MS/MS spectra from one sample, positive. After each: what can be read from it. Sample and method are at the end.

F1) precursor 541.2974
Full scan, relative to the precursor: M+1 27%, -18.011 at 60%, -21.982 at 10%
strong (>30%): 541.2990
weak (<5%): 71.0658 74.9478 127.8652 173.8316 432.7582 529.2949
No confident match or formula. Observed at 8.2 min. Collision energy 60.

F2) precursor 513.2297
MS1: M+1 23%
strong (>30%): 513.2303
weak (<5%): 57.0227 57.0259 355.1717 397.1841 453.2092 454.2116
Unassigned. Observed at 8.3 min. Collision energy 60.

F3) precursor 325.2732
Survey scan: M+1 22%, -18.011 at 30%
strong (>30%): 55.0544 [C4H7+] 67.0542 [C5H7+] 69.0698 [C5H9+] 79.0541 [C6H7+] 81.0697 [C6H9+] 83.0491 [C5H7O+] 83.0854 [C6H11+] 91.0540 [C7H7+] 93.0699 [C7H9+] 95.0854 [C7H11+]
medium (5-30%): 97.1011 [C7H13+] 105.0698 [C8H9+] 107.0854 [C8H11+] 109.1011 [C8H13+]
Ion formula C20H37O3+; adduct and structure open. Observed at 8.3 min. Collision energy 60.

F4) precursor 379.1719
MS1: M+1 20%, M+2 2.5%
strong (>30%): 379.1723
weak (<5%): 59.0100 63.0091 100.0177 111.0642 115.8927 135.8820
Unknown. Observed at 8.3 min. Collision energy 60.

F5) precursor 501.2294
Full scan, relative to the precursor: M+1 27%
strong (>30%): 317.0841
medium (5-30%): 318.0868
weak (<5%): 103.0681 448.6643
Not annotated. Observed at 8.3 min. Collision energy 60.

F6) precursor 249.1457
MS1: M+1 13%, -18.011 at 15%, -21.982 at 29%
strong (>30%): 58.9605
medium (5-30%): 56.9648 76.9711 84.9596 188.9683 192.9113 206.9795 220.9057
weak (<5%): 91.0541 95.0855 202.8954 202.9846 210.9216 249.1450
No confident match or formula. Observed at 8.4 min. Collision energy 60.

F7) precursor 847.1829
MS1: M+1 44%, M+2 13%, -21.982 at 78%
strong (>30%): 91.0541 [C7H7+] 119.0490 [C8H7O+] 147.0439 [C9H7O2+]
medium (5-30%): 65.0385 [C5H5+] 148.0473 169.0259 [C9H6NaO2+] 355.0786 [C17H16NaO7+]
weak (<5%): 92.0575 120.0524 191.0312 415.0992
Ion C43H36NaO17+, likely [M+Na]+ of C43H36O17; structure open. Class: Flavonoids. Observed at 8.5 min. Collision energy 60.
Structure candidates for C43H36O17 [M+Na]+, most likely first: CC(=O)OC1C(COC(=O)C=Cc2ccc(O)cc2)OC(Oc2c(-c3ccc(O)cc3)oc3cc(O)cc(O)c3c2=O)C(OC(=O)C=Cc2ccc(O)cc2)C1OC(C)=O: 0.44 | CC(=O)OC1C(Oc2c(-c3ccc(O)cc3)oc3cc(O)cc(O)c3c2=O)OC(COC(=O)C=Cc2ccc(O)cc2)C(OC(=O)C=Cc2ccc(O)cc2)C1OC(C)=O: 0.15 | CC(=O)OCC1OC(Oc2c(-c3ccc(O)cc3)oc3cc(O)cc(O)c3c2=O)C(OC(=O)C=Cc2ccc(O)cc2)C(OC(C)=O)C1OC(=O)C=Cc1ccc(O)cc1: 0.13 | CC(=O)OC1C(Oc2cc(O)c3c(=O)c(O)c(-c4ccc(O)cc4)oc3c2)OC(COC(=O)C=Cc2ccc(O)cc2)C(OC(=O)C=Cc2ccc(O)cc2)C1OC(C)=O: 0.03 | something else: 0.25

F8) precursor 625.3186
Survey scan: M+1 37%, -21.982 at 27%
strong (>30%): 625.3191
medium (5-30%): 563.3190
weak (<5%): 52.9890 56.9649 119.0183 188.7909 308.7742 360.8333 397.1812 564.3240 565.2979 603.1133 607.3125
Unknown. Observed at 8.5 min. Collision energy 60.

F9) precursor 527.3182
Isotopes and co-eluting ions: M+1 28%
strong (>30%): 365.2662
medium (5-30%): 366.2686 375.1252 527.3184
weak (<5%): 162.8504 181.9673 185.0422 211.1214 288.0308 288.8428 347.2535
Not annotated. Observed at 8.6 min. Collision energy 60.

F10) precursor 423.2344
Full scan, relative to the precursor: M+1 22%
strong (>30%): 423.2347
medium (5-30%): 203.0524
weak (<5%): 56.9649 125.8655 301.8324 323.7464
No annotation. Observed at 8.7 min. Collision energy 60.

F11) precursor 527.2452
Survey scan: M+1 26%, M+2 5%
strong (>30%): 527.2460 [C24H40NaO11+ precursor]
weak (<5%): 355.1728 [C16H28NaO7+ (C8H12O4 lost)] 365.2662 [C20H38NaO4+ (C4H2O7 lost)] 397.1834 [C18H30NaO8+ (C6H10O3 lost)] 467.2259 [C22H36NaO9+ (C2H4O2 lost)]
Ion C24H40NaO11+, likely [M+Na]+ of C24H40O11; structure open. Observed at 8.7 min. Collision energy 60.

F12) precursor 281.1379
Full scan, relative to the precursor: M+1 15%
strong (>30%): 69.0334 [C4H5O+] 91.0541 [C7H7+ (C8H14O5 lost)] 107.0854 [C8H11+ (C7H10O5 lost)] 135.0804 [C9H11O+ (C6H10O4 lost)]
medium (5-30%): 56.9649 57.0336 [C3H5O+] 58.9605 61.0286 [C2H5O2+] 83.0490 [C5H7O+ (C10H14O4 lost)] 84.9596 85.0282 [C4H5O2+ (C11H16O3 lost)] 105.0698 [C8H9+ (C7H12O5 lost)] 119.0603 119.0857 [C9H11+ (C6H10O5 lost)]
Ion formula C15H21O5+; adduct and structure open. Observed at 8.8 min. Collision energy 60.
Structure candidates for C15H22O6 [M+H-H2O]+, most likely first: Cc1ccc(C2OC(CO)C(O)C(C(O)CO)O2)cc1C: 0.27 | Cc1ccc(C2OCC(O)C(C(O)C(O)CO)O2)cc1C: 0.09 | Cc1ccc(C2OCC(O)C(C(O)C(O)CO)O2)c(C)c1: 0.07 | something else: 0.57

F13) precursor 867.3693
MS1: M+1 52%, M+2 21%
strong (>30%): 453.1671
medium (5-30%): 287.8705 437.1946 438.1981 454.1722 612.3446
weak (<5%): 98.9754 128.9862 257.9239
Not annotated. Observed at 8.8 min. Collision energy 60.

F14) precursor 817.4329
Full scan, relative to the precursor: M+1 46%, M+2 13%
strong (>30%): 331.0997 [C12H20NaO9+]
medium (5-30%): 332.1028 509.3236 [C30H46NaO5+] 510.3268 817.4344 [C42H66NaO14+ precursor]
weak (<5%): 71.0491 85.0283 [C4H5O2+] 185.0427 465.3349
Ion C42H66NaO14+, likely [M+Na]+ of C42H66O14; structure open. Observed at 8.8 min. Collision energy 60.

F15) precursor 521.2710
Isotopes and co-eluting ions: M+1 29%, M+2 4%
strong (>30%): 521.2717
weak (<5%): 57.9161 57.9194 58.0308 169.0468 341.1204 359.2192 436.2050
Not annotated. Observed at 8.8 min. Collision energy 60.

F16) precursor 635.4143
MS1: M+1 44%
strong (>30%): 71.0490 81.0699 [C6H9+] 83.0490 [C5H7O+] 85.0283 91.0541 [C7H7+] 93.0698 [C7H9+] 95.0855 [C7H11+] 105.0698 [C8H9+] 107.0854 [C8H11+] 119.0855 [C9H11+] 133.1011 [C10H13+] 145.1012 [C11H13+] 189.1636 [C14H21+] 201.1638 [C15H21+]
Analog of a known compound (C=C(C)C(O)CCC(C)(O)C1(O)CCC2(C)C1C(OC(C)=O)CC1C3(C)CCC(OC(=O)CC(=O)O)C(C)(C)C3CCC12C); mass difference +14.0157, +CH2. That gives C36H58O9 ([M+H]+). Likely change: one more CH2 (methylated form or homolog). The link is tentative. Observed at 8.9 min. Collision energy 60.

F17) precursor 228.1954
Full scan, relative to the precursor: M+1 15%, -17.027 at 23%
strong (>30%): 55.0544 [C4H7+ (C9H19NO2 lost)] 67.0541 [C5H7+ (C8H19NO2 lost)] 81.0697 [C6H9+ (C7H17NO2 lost)] 95.0855 [C7H11+ (C6H15NO2 lost)] 190.9252
medium (5-30%): 69.0697 [C5H9+ (C8H17NO2 lost)] 79.0542 [C6H7+ (C7H19NO2 lost)] 83.0854 [C6H11+ (C7H15NO2 lost)] 97.1012 [C7H13+ (C6H13NO2 lost)] 109.1013 [C8H13+ (C5H13NO2 lost)] 154.9413 172.9147 175.1482 [C13H19+ (2 H2O + NH3 lost)] 213.9407
Ion formula C13H26NO2+; adduct and structure open. Observed at 8.9 min. Collision energy 60.

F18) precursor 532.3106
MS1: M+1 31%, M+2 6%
strong (>30%): 85.0283 [C4H5O2+] 91.0541 [C7H7+] 105.0699 [C8H9+] 119.0854 [C9H11+] 133.1011 [C10H13+] 147.1168 [C11H15+] 203.1796 [C15H23+]
medium (5-30%): 67.0542 [C5H7+] 69.0334 [C4H5O+] 79.0543 [C6H7+] 81.0698 [C6H9+] 95.0853 [C7H11+] 97.0282 [C5H5O2+] 109.1010 [C8H13+]
Ion C26H46NO10+, likely [M+NH4]+ of C26H42O10; structure open. Observed at 8.9 min. Collision energy 60.

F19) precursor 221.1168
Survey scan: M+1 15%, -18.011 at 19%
strong (>30%): 105.0698 [C8H9+ (C5H8O3 lost)] 137.0596 [C8H9O2+ (C5H8O lost)] 161.0959 [C11H13O+ (C2H4O2 lost)] 165.0545 [C9H9O3+ (C4H8 lost)] 179.1065 [C11H15O2+ (C2H2O lost)] 221.1171 [C13H17O3+ precursor]
medium (5-30%): 57.0700 [C4H9+ (C9H8O3 lost)] 79.0540 [C6H7+ (C7H10O3 lost)] 91.0541 [C7H7+ (C6H10O3 lost)] 121.0647 [C8H9O+ (C5H8O2 lost)] 133.1010 [C10H13+ (C3H4O3 lost)] 146.0726 [C10H10O+•] 175.1115 [C12H15O+ (CH2O2 lost)] 203.1066 [C13H15O2+ (H2O lost)]
Ion formula C13H17O3+; adduct and structure open. Observed at 8.9 min. Collision energy 60.

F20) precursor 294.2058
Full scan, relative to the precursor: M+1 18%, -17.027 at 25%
strong (>30%): 57.0699 [C4H9+] 161.0959 [C11H13O+ (C6H15NO2 lost)] 203.1065 221.1170 [C13H17O3+ (C4H11N lost)]
medium (5-30%): 55.0179 [C3H3O+] 91.0541 [C7H7+] 105.0698 [C8H9+ (C9H19NO3 lost)] 121.0645 [C8H9O+ (C9H19NO2 lost)] 133.1010 [C10H13+ (C7H15NO3 lost)] 137.0596 [C8H9O2+ (C9H19NO lost)] 146.0726 165.0545 [C9H9O3+ (C8H19N lost)] 175.1116 [C12H15O+ (C5H13NO2 lost)] 179.1063 [C11H15O2+ (C6H13NO lost)]
Ion formula C17H28NO3+; adduct and structure open. Observed at 8.9 min. Collision energy 60.

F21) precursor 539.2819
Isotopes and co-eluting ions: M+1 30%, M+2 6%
strong (>30%): 335.0947 [C11H20NaO10+] 539.2807 [C26H44NaO10+ precursor]
medium (5-30%): 336.0980
Ion formula C26H44NaO10+; adduct and structure open. Class: Prenol lipids. Observed at 8.9 min. Collision energy 60.

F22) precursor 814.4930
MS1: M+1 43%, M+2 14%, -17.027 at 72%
strong (>30%): 71.0490 [C4H7O+] 81.0698 [C6H9+] 83.0490 [C5H7O+] 85.0283 [C4H5O2+] 91.0540 [C7H7+] 93.0698 [C7H9+] 95.0854 [C7H11+] 105.0698 [C8H9+] 107.0854 [C8H11+] 119.0854 [C9H11+] 133.1010 [C10H13+] 145.1010 [C11H13+]
medium (5-30%): 121.1009 [C9H13+] 147.1167 [C11H15+]
Ion C42H72NO14+, likely [M+NH4]+ of C42H68O14; structure open. Observed at 8.9 min. Collision energy 60.

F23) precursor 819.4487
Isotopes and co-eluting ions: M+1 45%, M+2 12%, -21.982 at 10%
strong (>30%): 331.0997 [C12H20NaO9+] 511.3391 [C30H48NaO5+]
medium (5-30%): 71.0490 [C4H7O+] 85.0283 [C4H5O2+] 332.1030 512.3422 819.4498 [C42H68NaO14+ precursor]
weak (<5%): 185.0418
Ion C42H68NaO14+, likely [M+Na]+ of C42H68O14; structure open. Observed at 9.0 min. Collision energy 60.

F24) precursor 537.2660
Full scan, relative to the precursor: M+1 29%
strong (>30%): 537.2667 [C26H42NaO10+ precursor]
medium (5-30%): 333.0789 [C11H18NaO10+]
weak (<5%): 91.0541 [C7H7+] 105.0696 [C8H9+] 119.0857 [C9H11+] 147.1162 [C11H15+] 335.0943 [C11H20NaO10+] 405.2237 [C21H34NaO6+ (C5H8O4 lost)]
Ion C26H42NaO10+, likely [M+Na]+ of C26H42O10; structure open. Class: Prenol lipids. Observed at 9.0 min. Collision energy 60.

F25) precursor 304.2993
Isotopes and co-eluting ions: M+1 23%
strong (>30%): 91.0541 [C7H7+]
medium (5-30%): 58.0652 [C3H8N+] 65.0384 [C5H5+] 212.2370 [C14H30N+ (C7H8 lost)] 304.2997 [C21H38N+ precursor]
[M]+ of C21H38N: Benzododecinium, CCCCCCCCCCCC[N+](C)(C)Cc1ccccc1, or an isomer much like it. Class: Benzene and substituted derivatives. Observed at 9.0 min. Collision energy 60.
Structure candidates for C21H38N [M]+, most likely first: Benzododecinium, CCCCCCCCCCCC[N+](C)(C)Cc1ccccc1: 0.97 | something else: 0.03

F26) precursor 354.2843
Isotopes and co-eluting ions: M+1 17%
strong (>30%): 59.0492 [C3H7O+] 103.0752 [C5H11O2+]
medium (5-30%): 57.0701 [C4H9+] 87.0440 [C4H7O2+] 101.0961 [C6H13O+]
weak (<5%): 55.0544 [C4H7+] 69.0582 89.0595 107.0700 119.0702 163.1325 197.0593 216.0043 316.9244
Ion C17H40NO6+, likely [M+NH4]+ of C17H36O6; structure open. Class: Organooxygen compounds. Observed at 9.0 min. Collision energy 60.
Structure candidates for C17H36O6 [M+NH4]+, most likely first: CCCCOCCOCCOCOCCOCCOCCCC: 0.42 | something else: 0.58

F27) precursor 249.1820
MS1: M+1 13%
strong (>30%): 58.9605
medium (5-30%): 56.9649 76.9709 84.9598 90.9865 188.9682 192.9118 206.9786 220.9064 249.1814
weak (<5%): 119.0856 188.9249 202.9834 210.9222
Unknown. Observed at 9.0 min. Collision energy 60.

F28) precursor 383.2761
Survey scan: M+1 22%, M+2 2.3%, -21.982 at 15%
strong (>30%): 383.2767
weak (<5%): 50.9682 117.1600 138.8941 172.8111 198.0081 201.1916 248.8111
Not annotated. Observed at 9.1 min. Collision energy 60.

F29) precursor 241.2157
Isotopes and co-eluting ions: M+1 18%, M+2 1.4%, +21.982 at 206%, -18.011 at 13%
strong (>30%): 67.0542 [C5H7+ (C10H22O2 lost)] 69.0698 [C5H9+ (C10H20O2 lost)] 81.0310 81.0698 [C6H9+ (C9H20O2 lost)] 85.0647 [C5H9O+ (C10H20O lost)] 95.0855 [C7H11+ (C8H18O2 lost)] 109.1011 [C8H13+ (C7H16O2 lost)] 123.1168 [C9H15+ (C6H14O2 lost)]
medium (5-30%): 55.0543 [C4H7+ (C11H22O2 lost)] 79.0541 [C6H7+ (C9H22O2 lost)] 83.0854 [C6H11+ (C9H18O2 lost)] 93.0698 [C7H9+ (C8H20O2 lost)] 99.0802 [C6H11O+ (C9H18O lost)] 121.1010 [C9H13+ (C6H16O2 lost)]
Ion formula C15H29O2+; adduct and structure open. Observed at 9.1 min. Collision energy 60.

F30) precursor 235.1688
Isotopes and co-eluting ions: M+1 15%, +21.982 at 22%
strong (>30%): 57.0700 [C4H9+ (C11H14O2 lost)] 235.1691 [C15H23O2+ precursor]
medium (5-30%): 179.1065 [C11H15O2+ (C4H8 lost)]
weak (<5%): 56.9649 58.9605 84.9597 91.0542 95.0492 [C6H7O+ (C9H16O lost)] 123.0438 [C7H7O2+ (C8H16 lost)]
Ion formula C15H23O2+; adduct and structure open. Observed at 9.1 min. Collision energy 60.

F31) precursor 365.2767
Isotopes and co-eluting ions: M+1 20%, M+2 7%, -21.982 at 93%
strong (>30%): 126.0525 [C4H9NNaO2+] 240.2321 [C15H30NO+ (C4H8NNaO2 lost)] 262.2143 [C15H29NNaO+ (C4H9NO2 lost)] 307.2721 [C17H36N2NaO+ (C2H2O2 lost)] 365.2742 [C19H38N2NaO3+ precursor]
medium (5-30%): 57.0699 [C4H9+] 58.0654 [C3H8N+] 71.0858 [C5H11+] 81.0700 [C6H9+] 95.0859 [C7H11+] 308.2766
weak (<5%): 67.0544 85.1015 [C6H13+] 263.2175
[M+Na]+ of C19H38N2O3: Lauramidopropyl betaine, CCCCCCCCCCCC(=O)NCCC[N+](C)(C)CC(=O)[O-], or an isomer much like it. Class: Carboxylic acids and derivatives. Observed at 9.2 min. Collision energy 60.
Structure candidates for C19H38N2O3 [M+Na]+, most likely first: Lauramidopropyl betaine, CCCCCCCCCCCC(=O)NCCC[N+](C)(C)CC(=O)[O-]: 0.91 | something else: 0.09

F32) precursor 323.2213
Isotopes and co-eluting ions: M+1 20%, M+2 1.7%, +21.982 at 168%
strong (>30%): 73.0284 [C3H5O2+] 85.0283 [C4H5O2+] 101.0233 [C4H5O3+] 175.1117 [C12H15O+ (C7H16O3 lost)] 221.1173 [C13H17O3+ (C6H14O lost)]
medium (5-30%): 55.0181 [C3H3O+] 57.0700 [C4H9+] 119.0854 [C9H11+] 129.0544 [C6H9O3+ (C13H22O lost)] 133.1010 [C10H13+ (C9H18O4 lost)] 137.0598 [C8H9O2+ (C11H22O2 lost)] 145.0648 [C10H9O+ (C9H22O3 lost)] 160.0880 [C11H12O+•] 203.1060
Ion C19H31O4+, likely [M+H]+ of C19H30O4; structure open. Observed at 9.3 min. Collision energy 60.

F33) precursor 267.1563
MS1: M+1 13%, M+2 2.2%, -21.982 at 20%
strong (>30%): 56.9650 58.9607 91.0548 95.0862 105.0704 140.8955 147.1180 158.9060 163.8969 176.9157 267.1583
No confident match or formula. Observed at 9.3 min. Collision energy 60.

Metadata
Source: Quercus ilex
Mass spectrometer: Thermo Q Exactive Orbitrap
Sample metadata: time: day 12; material: leaf; treatment: control (watered, not inoculated); method: positive mode; chromatography: Reversed phase; ACQUITY UPLC BEH C18 (100 x 2.1mm,1.7um)
Project: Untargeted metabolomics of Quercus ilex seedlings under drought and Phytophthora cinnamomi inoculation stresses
